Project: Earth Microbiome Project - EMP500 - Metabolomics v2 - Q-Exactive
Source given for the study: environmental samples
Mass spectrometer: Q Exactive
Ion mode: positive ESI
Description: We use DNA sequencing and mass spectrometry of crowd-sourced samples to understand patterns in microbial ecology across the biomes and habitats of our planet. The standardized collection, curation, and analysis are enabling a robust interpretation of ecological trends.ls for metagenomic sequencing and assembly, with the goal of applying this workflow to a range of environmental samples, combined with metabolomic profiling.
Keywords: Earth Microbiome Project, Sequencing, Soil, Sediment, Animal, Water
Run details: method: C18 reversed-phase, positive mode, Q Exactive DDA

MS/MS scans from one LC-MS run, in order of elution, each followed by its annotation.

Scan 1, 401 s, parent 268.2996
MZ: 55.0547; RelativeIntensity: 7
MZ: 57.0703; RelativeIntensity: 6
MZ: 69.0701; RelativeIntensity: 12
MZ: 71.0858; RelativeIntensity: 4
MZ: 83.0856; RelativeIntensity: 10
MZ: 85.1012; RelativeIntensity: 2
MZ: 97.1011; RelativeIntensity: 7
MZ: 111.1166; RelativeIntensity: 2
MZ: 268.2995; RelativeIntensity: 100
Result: Ion formula C18H38N+; adduct and structure open.
Fragment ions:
- 55.0547: C4H7+
- 57.0703: C4H9+
- 69.0701: C5H9+
- 71.0858: C5H11+
- 83.0856: C6H11+
- 85.1012: C6H13+
- 97.1011: C7H13+
- 111.1166: C8H15+
- 268.2995: C18H38N+ (precursor)

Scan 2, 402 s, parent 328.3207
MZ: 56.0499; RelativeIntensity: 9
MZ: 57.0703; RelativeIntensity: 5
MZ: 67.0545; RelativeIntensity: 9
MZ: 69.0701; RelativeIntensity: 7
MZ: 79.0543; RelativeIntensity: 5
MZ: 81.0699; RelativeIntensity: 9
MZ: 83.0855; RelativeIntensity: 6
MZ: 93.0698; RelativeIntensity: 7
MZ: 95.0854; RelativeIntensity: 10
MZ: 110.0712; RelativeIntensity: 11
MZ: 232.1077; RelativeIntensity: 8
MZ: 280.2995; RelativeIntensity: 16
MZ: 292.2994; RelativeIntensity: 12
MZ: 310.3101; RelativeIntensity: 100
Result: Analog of SPB 17:1;O2; mass difference +42.0470, +C3H6. Ion C20H42NO2+, neutral C20H41NO2. Most simply C3H6 more (longer chain), position undetermined. Treat the relationship as a lead only.
Fragment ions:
- 56.0499: C3H6N+
- 57.0703: C4H9+
- 67.0545: C5H7+
- 69.0701: C5H9+
- 79.0543: C6H7+
- 81.0699: C6H9+
- 83.0855: C6H11+
- 93.0698: C7H9+
- 95.0854: C7H11+
- 280.2995: C19H38N+
- 292.2994: C20H38N+
- 310.3101: C20H40NO+

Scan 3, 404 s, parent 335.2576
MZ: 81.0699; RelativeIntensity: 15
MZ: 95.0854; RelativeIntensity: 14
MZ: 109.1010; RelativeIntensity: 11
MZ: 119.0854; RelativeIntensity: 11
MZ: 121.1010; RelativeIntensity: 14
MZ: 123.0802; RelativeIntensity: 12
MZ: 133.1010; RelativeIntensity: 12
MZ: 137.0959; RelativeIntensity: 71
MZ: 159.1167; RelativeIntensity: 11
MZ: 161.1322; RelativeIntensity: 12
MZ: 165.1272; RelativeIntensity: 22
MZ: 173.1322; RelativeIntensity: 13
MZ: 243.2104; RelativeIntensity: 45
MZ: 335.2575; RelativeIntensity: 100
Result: Level 3: related to FA 18:3 ethyl ester, with +CO (+27.9949 Da). So [M+H]+ of C21H34O3. The formula is firmer than the structure.
Fragment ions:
- 81.0699: C6H9+
- 95.0854: C7H11+
- 109.1010: C8H13+
- 119.0854: C9H11+
- 123.0802: C8H11O+
- 133.1010: C10H13+
- 137.0959: C9H13O+
- 159.1167: C12H15+
- 161.1322: C12H17+
- 165.1272: C11H17O+
- 173.1322: C13H17+
- 243.2104: C18H27+
- 335.2575: C21H35O3+ (precursor)

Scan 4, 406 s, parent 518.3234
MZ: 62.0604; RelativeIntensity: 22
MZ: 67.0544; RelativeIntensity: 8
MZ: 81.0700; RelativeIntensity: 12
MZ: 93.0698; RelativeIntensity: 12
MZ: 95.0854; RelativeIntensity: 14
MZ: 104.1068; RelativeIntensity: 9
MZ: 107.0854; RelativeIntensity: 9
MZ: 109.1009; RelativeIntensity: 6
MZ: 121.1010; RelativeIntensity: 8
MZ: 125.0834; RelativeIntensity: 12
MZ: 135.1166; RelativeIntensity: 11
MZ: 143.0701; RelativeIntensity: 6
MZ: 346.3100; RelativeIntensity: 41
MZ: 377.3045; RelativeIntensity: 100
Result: Level 3: LPE 21:3 | C26H48NO7P | [M+H]+.
Fragment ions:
- 62.0604: C2H8NO+
- 67.0544: C5H7+
- 81.0700: C6H9+
- 93.0698: C7H9+
- 95.0854: C7H11+
- 107.0854: C8H11+
- 109.1009: C8H13+
- 135.1166: C10H15+
- 143.0701: C7H11O3+
- 346.3100: C23H40NO+
- 377.3045: C24H41O3+

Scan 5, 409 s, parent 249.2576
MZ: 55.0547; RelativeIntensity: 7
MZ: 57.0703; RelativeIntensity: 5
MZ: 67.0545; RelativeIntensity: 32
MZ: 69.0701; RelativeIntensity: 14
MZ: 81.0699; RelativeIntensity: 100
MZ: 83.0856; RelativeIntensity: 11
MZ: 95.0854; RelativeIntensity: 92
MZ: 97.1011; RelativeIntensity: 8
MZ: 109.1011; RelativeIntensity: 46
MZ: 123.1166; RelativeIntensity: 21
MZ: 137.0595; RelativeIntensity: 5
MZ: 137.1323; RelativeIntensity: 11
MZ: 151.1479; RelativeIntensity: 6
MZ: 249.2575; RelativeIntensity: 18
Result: Ion formula C18H33+; adduct and structure open.
Fragment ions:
- 55.0547: C4H7+
- 57.0703: C4H9+
- 67.0545: C5H7+
- 69.0701: C5H9+
- 81.0699: C6H9+
- 83.0856: C6H11+
- 95.0854: C7H11+
- 97.1011: C7H13+
- 109.1011: C8H13+
- 123.1166: C9H15+
- 137.1323: C10H17+
- 151.1479: C11H19+
- 249.2575: C18H33+ (precursor)
